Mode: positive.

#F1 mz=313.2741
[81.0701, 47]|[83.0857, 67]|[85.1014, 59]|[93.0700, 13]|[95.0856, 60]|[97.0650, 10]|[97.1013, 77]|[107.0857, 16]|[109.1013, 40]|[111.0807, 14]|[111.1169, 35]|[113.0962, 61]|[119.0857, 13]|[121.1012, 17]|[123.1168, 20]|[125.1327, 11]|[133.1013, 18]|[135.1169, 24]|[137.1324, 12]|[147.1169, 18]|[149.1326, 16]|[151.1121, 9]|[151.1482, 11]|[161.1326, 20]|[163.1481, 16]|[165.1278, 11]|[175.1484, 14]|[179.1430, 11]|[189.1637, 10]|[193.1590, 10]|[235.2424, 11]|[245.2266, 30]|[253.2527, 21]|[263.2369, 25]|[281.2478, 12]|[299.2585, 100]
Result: Composition C19H37O3+; not identified further. Observed at 674 s.
Peak assignments: 299.2585 = C18H35O3+ loss of CH2; 281.2478 = C18H33O2+ loss of CH4O; 263.2369 = C18H31O+ loss of CH6O2; 253.2527 = C17H33O+ loss of C2H4O2; 245.2266 = C18H29+ loss of CH8O3; 235.2424 = C17H31+ loss of C2H6O3; 165.1278 = C11H17O+ loss of C8H20O2; 163.1481 = C12H19+ loss of C7H18O3; 161.1326 = C12H17+ loss of C7H20O3; 151.1482 = C11H19+ loss of C8H18O3; 151.1121 = C10H15O+ loss of C9H22O2; 149.1326 = C11H17+ loss of C8H20O3; 147.1169 = C11H15+ loss of C8H22O3; 137.1324 = C10H17+ loss of C9H20O3; 135.1169 = C10H15+ loss of C9H22O3; 133.1013 = C10H13+ loss of C9H24O3; 125.1327 = C9H17+ loss of C10H20O3; 123.1168 = C9H15+ loss of C10H22O3; 121.1012 = C9H13+ loss of C10H24O3; 119.0857 = C9H11+ loss of C10H26O3; 113.0962 = C7H13O+; 111.1169 = C8H15+; 111.0807 = C7H11O+; 109.1013 = C8H13+; 107.0857 = C8H11+; 97.1013 = C7H13+; 97.0650 = C6H9O+; 95.0856 = C7H11+; 93.0700 = C7H9+; 85.1014 = C6H13+; 83.0857 = C6H11+; 81.0701 = C6H9+

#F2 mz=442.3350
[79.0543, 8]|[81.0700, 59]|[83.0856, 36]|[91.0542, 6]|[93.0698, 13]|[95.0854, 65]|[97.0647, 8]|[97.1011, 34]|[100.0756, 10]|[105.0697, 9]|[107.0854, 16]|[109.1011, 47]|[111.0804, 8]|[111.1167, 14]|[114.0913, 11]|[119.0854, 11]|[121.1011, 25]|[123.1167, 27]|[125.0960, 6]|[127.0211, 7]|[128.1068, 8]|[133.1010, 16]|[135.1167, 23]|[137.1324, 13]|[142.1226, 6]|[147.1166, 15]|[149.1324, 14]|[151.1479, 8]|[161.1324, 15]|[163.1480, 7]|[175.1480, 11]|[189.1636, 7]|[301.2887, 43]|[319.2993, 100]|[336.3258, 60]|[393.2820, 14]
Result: C25H48NO3S+ fits the precursor and fragments; [M+H]+ of C25H47NO3S. Structure not assigned. Observed at 685 s.
Peak assignments: 393.2820 = C24H41O2S+ loss of CH7NO; 336.3258 = C22H42NO+ loss of C3H6O2S; 319.2993 = C22H39O+ loss of C3H9NO2S; 301.2887 = C22H37+ loss of C3H11NO3S; 189.1636 = C14H21+; 175.1480 = C13H19+; 163.1480 = C12H19+; 161.1324 = C12H17+; 151.1479 = C11H19+; 149.1324 = C11H17+; 147.1166 = C11H15+; 142.1226 = C8H16NO+; 137.1324 = C10H17+; 135.1167 = C10H15+; 133.1010 = C10H13+; 128.1068 = C7H14NO+; 127.0211 = C6H7OS+; 125.0960 = C8H13O+; 123.1167 = C9H15+; 121.1011 = C9H13+; 119.0854 = C9H11+; 114.0913 = C6H12NO+; 111.1167 = C8H15+; 111.0804 = C7H11O+; 109.1011 = C8H13+; 107.0854 = C8H11+; 105.0697 = C8H9+; 100.0756 = C5H10NO+; 97.1011 = C7H13+; 97.0647 = C6H9O+; 95.0854 = C7H11+; 93.0698 = C7H9+; 91.0542 = C7H7+; 83.0856 = C6H11+; 81.0700 = C6H9+; 79.0543 = C6H7+

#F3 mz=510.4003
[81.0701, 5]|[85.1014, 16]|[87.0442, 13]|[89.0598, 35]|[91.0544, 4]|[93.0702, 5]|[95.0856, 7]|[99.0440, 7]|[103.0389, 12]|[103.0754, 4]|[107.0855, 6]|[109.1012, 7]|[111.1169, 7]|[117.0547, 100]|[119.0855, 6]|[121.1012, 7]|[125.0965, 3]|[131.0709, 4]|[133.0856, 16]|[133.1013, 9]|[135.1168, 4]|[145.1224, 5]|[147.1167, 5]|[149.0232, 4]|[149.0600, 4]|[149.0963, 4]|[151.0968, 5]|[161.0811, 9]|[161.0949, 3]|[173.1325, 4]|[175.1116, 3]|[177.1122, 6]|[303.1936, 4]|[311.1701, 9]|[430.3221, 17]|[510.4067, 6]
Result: Ion C26H56NO8+, likely [M+NH4]+ of C26H52O8; structure open. Class: Carboxylic acids and derivatives. Observed at 673 s.
Peak assignments: 311.1701 = C13H27O8+ loss of C13H29N; 177.1122 = C8H17O4+; 173.1325 = C13H17+; 161.0811 = C7H13O4+; 151.0968 = C6H15O4+; 149.0232 = C8H5O3+; 147.1167 = C11H15+; 145.1224 = C8H17O2+; 133.1013 = C10H13+; 133.0856 = C6H13O3+; 131.0709 = C6H11O3+; 121.1012 = C9H13+; 119.0855 = C9H11+; 117.0547 = C5H9O3+; 111.1169 = C8H15+; 109.1012 = C8H13+; 107.0855 = C8H11+; 103.0389 = C4H7O3+; 99.0440 = C5H7O2+; 95.0856 = C7H11+; 93.0702 = C7H9+; 89.0598 = C4H9O2+; 87.0442 = C4H7O2+; 85.1014 = C6H13+; 81.0701 = C6H9+
Ranked candidates for C26H52O8 [M+NH4]+: CCCCCCCCCCCCCOCCOCCOCCOCCOCCOCC(=O)OC 52%; not listed 48%

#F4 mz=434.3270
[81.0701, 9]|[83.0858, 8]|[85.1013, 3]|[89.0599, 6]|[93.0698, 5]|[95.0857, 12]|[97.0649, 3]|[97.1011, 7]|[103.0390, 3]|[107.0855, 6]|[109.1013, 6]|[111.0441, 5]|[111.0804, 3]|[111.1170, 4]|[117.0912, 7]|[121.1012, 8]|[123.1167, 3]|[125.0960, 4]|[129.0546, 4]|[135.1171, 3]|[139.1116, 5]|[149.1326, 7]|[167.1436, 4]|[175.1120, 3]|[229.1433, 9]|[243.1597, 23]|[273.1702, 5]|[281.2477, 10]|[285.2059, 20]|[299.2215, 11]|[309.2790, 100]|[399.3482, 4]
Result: Tentative composition C26H44NO4+. Observed at 673 s.
Peak assignments: 309.2790 = C20H37O2+ loss of C6H7NO2; 299.2215 = C17H31O4+ loss of C9H13N; 285.2059 = C16H29O4+ loss of C10H15N; 281.2477 = C18H33O2+ loss of C8H11NO2; 243.1597 = C13H23O4+ loss of C13H21N; 229.1433 = C12H21O4+; 149.1326 = C11H17+; 139.1116 = C9H15O+; 125.0960 = C8H13O+; 121.1012 = C9H13+; 117.0912 = C6H13O2+; 111.0441 = C6H7O2+; 109.1013 = C8H13+; 107.0855 = C8H11+; 97.1011 = C7H13+; 95.0857 = C7H11+; 93.0698 = C7H9+; 83.0858 = C6H11+; 81.0701 = C6H9+

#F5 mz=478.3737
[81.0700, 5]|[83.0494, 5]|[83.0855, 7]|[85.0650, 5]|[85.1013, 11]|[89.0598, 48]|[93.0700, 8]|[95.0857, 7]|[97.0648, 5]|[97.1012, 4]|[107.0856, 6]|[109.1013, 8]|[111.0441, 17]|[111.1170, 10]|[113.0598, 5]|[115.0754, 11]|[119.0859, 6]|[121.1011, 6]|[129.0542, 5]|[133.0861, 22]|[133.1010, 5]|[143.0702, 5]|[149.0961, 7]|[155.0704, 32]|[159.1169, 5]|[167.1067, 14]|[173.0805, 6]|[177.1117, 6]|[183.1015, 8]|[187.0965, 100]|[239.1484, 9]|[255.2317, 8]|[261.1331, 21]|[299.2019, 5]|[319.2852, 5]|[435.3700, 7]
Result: Ion C25H52NO7+, likely [M+NH4]+ of C25H48O7; structure open. Observed at 683 s.
Peak assignments: 319.2852 = C18H39O4+ loss of C7H13NO3; 261.1331 = C12H21O6+; 255.2317 = C16H31O2+; 239.1484 = C10H23O6+; 187.0965 = C9H15O4+; 183.1015 = C10H15O3+; 173.0805 = C8H13O4+; 167.1067 = C10H15O2+; 159.1169 = C12H15+; 155.0704 = C8H11O3+; 149.0961 = C10H13O+; 143.0702 = C7H11O3+; 133.1010 = C10H13+; 129.0542 = C6H9O3+; 121.1011 = C9H13+; 119.0859 = C9H11+; 115.0754 = C6H11O2+; 113.0598 = C6H9O2+; 111.1170 = C8H15+; 111.0441 = C6H7O2+; 109.1013 = C8H13+; 107.0856 = C8H11+; 97.1012 = C7H13+; 97.0648 = C6H9O+; 95.0857 = C7H11+; 93.0700 = C7H9+; 85.1013 = C6H13+; 85.0650 = C5H9O+; 83.0855 = C6H11+; 83.0494 = C5H7O+; 81.0700 = C6H9+

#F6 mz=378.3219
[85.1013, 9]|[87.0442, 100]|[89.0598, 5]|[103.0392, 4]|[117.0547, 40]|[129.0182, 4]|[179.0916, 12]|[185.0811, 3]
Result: Ion C20H44NO5+, likely [M+NH4]+ of C20H40O5; structure open. Observed at 676 s.
Peak assignments: 179.0916 = C7H15O5+ loss of C13H29N; 117.0547 = C5H9O3+; 87.0442 = C4H7O2+; 85.1013 = C6H13+
Ranked candidates for C20H40O5 [M+NH4]+: 2-[2-(2-dodecoxyethoxy)ethoxy]ethyl acetate, CCCCCCCCCCCCOCCOCCOCCOC(C)=O 7%; methyl 3-[2-(2-dodecoxyethoxy)ethoxy]propanoate, CCCCCCCCCCCCOCCOCCOCCC(=O)OC 4%; not listed 89%

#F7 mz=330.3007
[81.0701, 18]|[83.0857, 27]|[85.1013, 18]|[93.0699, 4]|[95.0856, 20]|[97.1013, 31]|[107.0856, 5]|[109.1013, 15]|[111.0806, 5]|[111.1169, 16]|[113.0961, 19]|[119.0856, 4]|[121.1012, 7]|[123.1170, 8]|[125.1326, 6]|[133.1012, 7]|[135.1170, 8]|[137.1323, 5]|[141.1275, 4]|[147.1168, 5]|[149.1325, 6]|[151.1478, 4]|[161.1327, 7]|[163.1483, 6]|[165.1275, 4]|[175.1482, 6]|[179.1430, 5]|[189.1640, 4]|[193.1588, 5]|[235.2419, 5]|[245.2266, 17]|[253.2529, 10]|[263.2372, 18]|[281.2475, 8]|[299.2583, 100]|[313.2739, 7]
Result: Composition C19H40NO3+; not identified further. Observed at 675 s.
Peak assignments: 313.2739 = C19H37O3+ loss of NH3; 299.2583 = C18H35O3+ loss of CH5N; 281.2475 = C18H33O2+ loss of CH7NO; 263.2372 = C18H31O+ loss of CH9NO2; 253.2529 = C17H33O+ loss of C2H7NO2; 245.2266 = C18H29+ loss of CH11NO3; 235.2419 = C17H31+ loss of C2H9NO3; 179.1430 = C12H19O+ loss of C7H21NO2; 175.1482 = C13H19+ loss of C6H21NO3; 165.1275 = C11H17O+ loss of C8H23NO2; 163.1483 = C12H19+ loss of C7H21NO3; 161.1327 = C12H17+ loss of C7H23NO3; 151.1478 = C11H19+ loss of C8H21NO3; 149.1325 = C11H17+ loss of C8H23NO3; 147.1168 = C11H15+ loss of C8H25NO3; 141.1275 = C9H17O+ loss of C10H23NO2; 137.1323 = C10H17+ loss of C9H23NO3; 135.1170 = C10H15+ loss of C9H25NO3; 133.1012 = C10H13+ loss of C9H27NO3; 125.1326 = C9H17+; 123.1170 = C9H15+; 121.1012 = C9H13+; 113.0961 = C7H13O+; 111.1169 = C8H15+; 111.0806 = C7H11O+; 109.1013 = C8H13+; 107.0856 = C8H11+; 97.1013 = C7H13+; 95.0856 = C7H11+; 85.1013 = C6H13+; 83.0857 = C6H11+; 81.0701 = C6H9+

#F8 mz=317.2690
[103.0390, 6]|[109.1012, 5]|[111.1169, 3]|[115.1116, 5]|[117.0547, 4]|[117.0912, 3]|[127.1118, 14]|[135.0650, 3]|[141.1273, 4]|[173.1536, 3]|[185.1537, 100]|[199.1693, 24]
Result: Ion C18H37O4+, likely [M+H]+ of C18H36O4; structure open. Observed at 677 s.
Peak assignments: 199.1693 = C12H23O2+ loss of C6H14O2; 185.1537 = C11H21O2+ loss of C7H16O2; 141.1273 = C9H17O+ loss of C9H20O3; 127.1118 = C8H15O+ loss of C10H22O3; 117.0547 = C5H9O3+; 115.1116 = C7H15O+; 109.1012 = C8H13+; 103.0390 = C4H7O3+

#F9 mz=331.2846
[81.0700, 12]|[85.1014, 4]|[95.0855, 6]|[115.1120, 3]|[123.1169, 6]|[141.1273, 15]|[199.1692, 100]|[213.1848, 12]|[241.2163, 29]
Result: Ion C19H39O4+, likely [M+H]+ of C19H38O4; structure open. Observed at 688 s.
Peak assignments: 241.2163 = C15H29O2+ loss of C4H10O2; 213.1848 = C13H25O2+ loss of C6H14O2; 199.1692 = C12H23O2+ loss of C7H16O2; 141.1273 = C9H17O+ loss of C10H22O3; 123.1169 = C9H15+; 95.0855 = C7H11+; 85.1014 = C6H13+; 81.0700 = C6H9+

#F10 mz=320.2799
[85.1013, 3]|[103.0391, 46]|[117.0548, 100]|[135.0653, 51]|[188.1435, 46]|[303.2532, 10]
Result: Ion C17H38NO4+, likely [M+NH4]+ of C17H34O4; structure open. Observed at 675 s.
Peak assignments: 303.2532 = C17H35O4+ loss of NH3; 135.0653 = C5H11O4+ loss of C12H27N; 117.0548 = C5H9O3+; 103.0391 = C4H7O3+
Ranked candidates for C17H34O4 [M+NH4]+: methyl 2-(2-dodecoxyethoxy)acetate, CCCCCCCCCCCCOCCOCC(=O)OC 42%; not listed 58%

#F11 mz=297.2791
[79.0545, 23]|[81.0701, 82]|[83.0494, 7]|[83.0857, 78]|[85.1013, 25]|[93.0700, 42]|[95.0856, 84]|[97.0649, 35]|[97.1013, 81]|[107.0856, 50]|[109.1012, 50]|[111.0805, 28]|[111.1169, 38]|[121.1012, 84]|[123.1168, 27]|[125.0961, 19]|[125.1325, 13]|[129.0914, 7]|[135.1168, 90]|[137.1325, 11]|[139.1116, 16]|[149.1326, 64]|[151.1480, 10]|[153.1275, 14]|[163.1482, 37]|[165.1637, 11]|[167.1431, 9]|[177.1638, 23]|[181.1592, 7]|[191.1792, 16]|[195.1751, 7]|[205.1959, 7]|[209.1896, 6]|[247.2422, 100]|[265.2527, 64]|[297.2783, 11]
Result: Composition C19H37O2+; not identified further. Class: Fatty Acyls. Observed at 698 s.
Peak assignments: 297.2783 = C19H37O2+ precursor; 265.2527 = C18H33O+ loss of CH4O; 247.2422 = C18H31+ loss of CH6O2; 209.1896 = C14H25O+ loss of C5H12O; 195.1751 = C13H23O+ loss of C6H14O; 181.1592 = C12H21O+ loss of C7H16O; 167.1431 = C11H19O+ loss of C8H18O; 165.1637 = C12H21+ loss of C7H16O2; 163.1482 = C12H19+ loss of C7H18O2; 153.1275 = C10H17O+ loss of C9H20O; 151.1480 = C11H19+ loss of C8H18O2; 149.1326 = C11H17+ loss of C8H20O2; 139.1116 = C9H15O+ loss of C10H22O; 137.1325 = C10H17+ loss of C9H20O2; 135.1168 = C10H15+ loss of C9H22O2; 129.0914 = C7H13O2+ loss of C12H24; 125.1325 = C9H17+ loss of C10H20O2; 125.0961 = C8H13O+ loss of C11H24O; 123.1168 = C9H15+ loss of C10H22O2; 121.1012 = C9H13+ loss of C10H24O2; 111.1169 = C8H15+ loss of C11H22O2; 111.0805 = C7H11O+ loss of C12H26O; 109.1012 = C8H13+ loss of C11H24O2; 107.0856 = C8H11+ loss of C11H26O2; 97.1013 = C7H13+; 97.0649 = C6H9O+; 95.0856 = C7H11+; 93.0700 = C7H9+; 85.1013 = C6H13+; 83.0857 = C6H11+; 83.0494 = C5H7O+; 81.0701 = C6H9+; 79.0545 = C6H7+

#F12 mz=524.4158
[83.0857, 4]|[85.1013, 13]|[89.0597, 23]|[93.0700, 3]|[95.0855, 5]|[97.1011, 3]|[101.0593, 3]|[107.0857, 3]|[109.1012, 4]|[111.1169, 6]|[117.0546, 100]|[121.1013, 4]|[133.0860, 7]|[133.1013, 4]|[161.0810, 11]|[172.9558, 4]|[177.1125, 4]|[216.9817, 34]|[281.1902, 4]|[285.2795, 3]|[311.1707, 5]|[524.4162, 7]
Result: Ion C27H58NO8+, likely [M+NH4]+ of C27H54O8; structure open. Class: Carboxylic acids and derivatives. Observed at 693 s.
Peak assignments: 524.4162 = C27H58NO8+ precursor; 311.1707 = C13H27O8+; 161.0810 = C7H13O4+; 117.0546 = C5H9O3+; 111.1169 = C8H15+; 109.1012 = C8H13+; 95.0855 = C7H11+; 85.1013 = C6H13+
Ranked candidates for C27H54O8 [M+NH4]+: CCCCCCCCCCCCCCOCCOCCOCCOCCOCCOCC(=O)OC (in silico) 21%; not listed 79%

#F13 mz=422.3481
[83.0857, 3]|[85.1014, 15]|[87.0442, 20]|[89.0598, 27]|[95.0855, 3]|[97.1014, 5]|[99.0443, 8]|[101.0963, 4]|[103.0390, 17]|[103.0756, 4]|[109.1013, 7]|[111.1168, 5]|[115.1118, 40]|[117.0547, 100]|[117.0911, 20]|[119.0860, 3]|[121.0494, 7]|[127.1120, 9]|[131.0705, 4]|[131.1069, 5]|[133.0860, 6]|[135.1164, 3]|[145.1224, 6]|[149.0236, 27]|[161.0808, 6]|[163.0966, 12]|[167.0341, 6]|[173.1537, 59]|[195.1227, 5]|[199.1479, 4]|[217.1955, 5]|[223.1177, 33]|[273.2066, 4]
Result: Ion C22H48NO6+, likely [M+NH4]+ of C22H44O6; structure open. Observed at 676 s.
Peak assignments: 223.1177 = C9H19O6+ loss of C13H29N; 217.1955 = C16H25+; 195.1227 = C8H19O5+; 173.1537 = C10H21O2+; 163.0966 = C7H15O4+; 161.0808 = C7H13O4+; 145.1224 = C8H17O2+; 131.1069 = C7H15O2+; 131.0705 = C6H11O3+; 127.1120 = C8H15O+; 121.0494 = C4H9O4+; 117.0911 = C6H13O2+; 117.0547 = C5H9O3+; 115.1118 = C7H15O+; 111.1168 = C8H15+; 109.1013 = C8H13+; 103.0390 = C4H7O3+; 101.0963 = C6H13O+; 99.0443 = C5H7O2+; 97.1014 = C7H13+; 87.0442 = C4H7O2+; 85.1014 = C6H13+

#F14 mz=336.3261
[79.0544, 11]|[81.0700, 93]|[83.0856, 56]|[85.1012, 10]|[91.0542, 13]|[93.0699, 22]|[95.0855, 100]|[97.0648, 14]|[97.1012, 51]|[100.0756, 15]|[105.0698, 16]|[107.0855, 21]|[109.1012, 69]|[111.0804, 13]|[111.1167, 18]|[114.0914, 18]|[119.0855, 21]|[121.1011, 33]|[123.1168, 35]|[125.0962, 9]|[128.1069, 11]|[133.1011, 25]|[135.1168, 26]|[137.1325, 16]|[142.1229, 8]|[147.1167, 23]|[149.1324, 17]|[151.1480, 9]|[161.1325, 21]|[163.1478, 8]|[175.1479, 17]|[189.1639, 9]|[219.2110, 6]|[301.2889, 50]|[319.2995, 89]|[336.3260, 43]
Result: Composition C22H42NO+; not identified further. Observed at 685 s.
Peak assignments: 336.3260 = C22H42NO+ precursor; 319.2995 = C22H39O+ loss of NH3; 301.2889 = C22H37+ loss of H2O + NH3; 219.2110 = C16H27+ loss of C6H15NO; 175.1479 = C13H19+ loss of C9H23NO; 163.1478 = C12H19+ loss of C10H23NO; 161.1325 = C12H17+ loss of C10H25NO; 151.1480 = C11H19+ loss of C11H23NO; 149.1324 = C11H17+ loss of C11H25NO; 147.1167 = C11H15+ loss of C11H27NO; 142.1229 = C8H16NO+ loss of C14H26; 137.1325 = C10H17+ loss of C12H25NO; 135.1168 = C10H15+; 133.1011 = C10H13+; 128.1069 = C7H14NO+; 125.0962 = C8H13O+; 123.1168 = C9H15+; 121.1011 = C9H13+; 119.0855 = C9H11+; 114.0914 = C6H12NO+; 111.1167 = C8H15+; 111.0804 = C7H11O+; 109.1012 = C8H13+; 107.0855 = C8H11+; 105.0698 = C8H9+; 100.0756 = C5H10NO+; 97.1012 = C7H13+; 97.0648 = C6H9O+; 95.0855 = C7H11+; 93.0699 = C7H9+; 91.0542 = C7H7+; 85.1012 = C6H13+; 83.0856 = C6H11+; 81.0700 = C6H9+; 79.0544 = C6H7+

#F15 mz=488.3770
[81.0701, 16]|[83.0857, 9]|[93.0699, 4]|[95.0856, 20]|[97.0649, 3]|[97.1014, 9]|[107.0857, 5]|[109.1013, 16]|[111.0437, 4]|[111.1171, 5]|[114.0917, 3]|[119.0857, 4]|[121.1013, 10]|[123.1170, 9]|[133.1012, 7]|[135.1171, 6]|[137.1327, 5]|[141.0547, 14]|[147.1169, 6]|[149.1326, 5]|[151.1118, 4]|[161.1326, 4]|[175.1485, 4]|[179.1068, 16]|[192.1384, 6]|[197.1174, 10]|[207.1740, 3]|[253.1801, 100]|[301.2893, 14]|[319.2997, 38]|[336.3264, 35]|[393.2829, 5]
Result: Tentative composition C27H54NO4S+. Observed at 698 s.
Peak assignments: 393.2829 = C24H41O2S+ loss of C3H13NO2; 336.3264 = C22H42NO+ loss of C5H12O3S; 319.2997 = C22H39O+ loss of C5H15NO3S; 253.1801 = C15H25O3+; 197.1174 = C11H17O3+; 192.1384 = C12H18NO+; 179.1068 = C11H15O2+; 161.1326 = C12H17+; 149.1326 = C11H17+; 147.1169 = C11H15+; 141.0547 = C7H9O3+; 137.1327 = C10H17+; 135.1171 = C10H15+; 133.1012 = C10H13+; 123.1170 = C9H15+; 121.1013 = C9H13+; 111.1171 = C8H15+; 111.0437 = C6H7O2+; 109.1013 = C8H13+; 107.0857 = C8H11+; 97.1014 = C7H13+; 95.0856 = C7H11+; 93.0699 = C7H9+; 83.0857 = C6H11+; 81.0701 = C6H9+

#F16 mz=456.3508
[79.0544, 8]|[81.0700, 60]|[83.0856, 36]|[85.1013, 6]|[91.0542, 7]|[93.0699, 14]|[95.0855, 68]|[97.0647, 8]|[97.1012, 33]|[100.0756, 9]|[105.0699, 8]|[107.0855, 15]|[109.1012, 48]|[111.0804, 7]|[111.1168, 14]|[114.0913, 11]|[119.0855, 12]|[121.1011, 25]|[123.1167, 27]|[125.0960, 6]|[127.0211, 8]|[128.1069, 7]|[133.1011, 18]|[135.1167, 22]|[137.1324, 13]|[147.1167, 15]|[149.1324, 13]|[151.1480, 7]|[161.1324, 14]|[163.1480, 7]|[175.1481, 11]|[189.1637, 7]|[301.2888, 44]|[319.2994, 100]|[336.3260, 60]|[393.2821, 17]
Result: Tentative composition C26H50NO3S+. Observed at 697 s.
Peak assignments: 393.2821 = C24H41O2S+ loss of C2H9NO; 336.3260 = C22H42NO+ loss of C4H8O2S; 319.2994 = C22H39O+ loss of C4H11NO2S; 301.2888 = C22H37+ loss of C4H13NO3S; 189.1637 = C14H21+; 175.1481 = C13H19+; 163.1480 = C12H19+; 161.1324 = C12H17+; 151.1480 = C11H19+; 149.1324 = C11H17+; 147.1167 = C11H15+; 137.1324 = C10H17+; 135.1167 = C10H15+; 133.1011 = C10H13+; 128.1069 = C7H14NO+; 127.0211 = C6H7OS+; 125.0960 = C8H13O+; 123.1167 = C9H15+; 121.1011 = C9H13+; 119.0855 = C9H11+; 114.0913 = C6H12NO+; 111.1168 = C8H15+; 111.0804 = C7H11O+; 109.1012 = C8H13+; 107.0855 = C8H11+; 105.0699 = C8H9+; 100.0756 = C5H10NO+; 97.1012 = C7H13+; 97.0647 = C6H9O+; 95.0855 = C7H11+; 93.0699 = C7H9+; 91.0542 = C7H7+; 85.1013 = C6H13+; 83.0856 = C6H11+; 81.0700 = C6H9+; 79.0544 = C6H7+

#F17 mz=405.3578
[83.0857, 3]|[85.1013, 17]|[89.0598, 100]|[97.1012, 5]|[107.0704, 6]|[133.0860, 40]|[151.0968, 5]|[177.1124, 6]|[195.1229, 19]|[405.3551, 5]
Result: Composition C23H49O5+; not identified further. Observed at 698 s.
Peak assignments: 405.3551 = C23H49O5+ precursor; 195.1229 = C8H19O5+; 151.0968 = C6H15O4+; 107.0704 = C4H11O3+; 97.1012 = C7H13+; 85.1013 = C6H13+

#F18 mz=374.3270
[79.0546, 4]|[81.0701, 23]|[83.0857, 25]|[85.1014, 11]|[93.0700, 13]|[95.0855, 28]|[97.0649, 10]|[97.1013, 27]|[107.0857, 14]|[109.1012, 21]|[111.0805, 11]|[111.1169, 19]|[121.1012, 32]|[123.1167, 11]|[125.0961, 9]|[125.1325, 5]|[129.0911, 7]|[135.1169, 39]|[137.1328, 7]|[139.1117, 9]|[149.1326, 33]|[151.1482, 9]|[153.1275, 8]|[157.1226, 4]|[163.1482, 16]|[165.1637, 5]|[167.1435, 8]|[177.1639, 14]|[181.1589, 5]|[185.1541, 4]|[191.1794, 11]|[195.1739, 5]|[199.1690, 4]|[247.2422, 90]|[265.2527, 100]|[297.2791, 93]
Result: Ion C21H44NO4+, likely [M+NH4]+ of C21H40O4; structure open. Class: Fatty Acyls. Observed at 699 s.
Peak assignments: 297.2791 = C19H37O2+ loss of C2H7NO2; 265.2527 = C18H33O+ loss of C3H11NO3; 247.2422 = C18H31+ loss of C3H13NO4; 195.1739 = C13H23O+ loss of C8H21NO3; 191.1794 = C14H23+ loss of C7H21NO4; 185.1541 = C11H21O2+ loss of C10H23NO2; 181.1589 = C12H21O+ loss of C9H23NO3; 177.1639 = C13H21+ loss of C8H23NO4; 167.1435 = C11H19O+; 165.1637 = C12H21+; 163.1482 = C12H19+; 153.1275 = C10H17O+; 151.1482 = C11H19+; 149.1326 = C11H17+; 139.1117 = C9H15O+; 137.1328 = C10H17+; 135.1169 = C10H15+; 129.0911 = C7H13O2+; 125.1325 = C9H17+; 125.0961 = C8H13O+; 123.1167 = C9H15+; 121.1012 = C9H13+; 111.1169 = C8H15+; 111.0805 = C7H11O+; 109.1012 = C8H13+; 107.0857 = C8H11+; 97.1013 = C7H13+; 97.0649 = C6H9O+; 95.0855 = C7H11+; 93.0700 = C7H9+; 85.1014 = C6H13+; 83.0857 = C6H11+; 81.0701 = C6H9+; 79.0546 = C6H7+

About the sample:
Source given for the study: environmental samples
Mass spectrometer: Q Exactive
Preparation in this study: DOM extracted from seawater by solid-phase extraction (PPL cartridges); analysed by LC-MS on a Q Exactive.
Extract: solid-phase extraction (PPL)
Method: Q Exactive LC-MS
Setting: coral reef
Material: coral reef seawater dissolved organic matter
Title: DOM - Curacao Coral Reef
Repository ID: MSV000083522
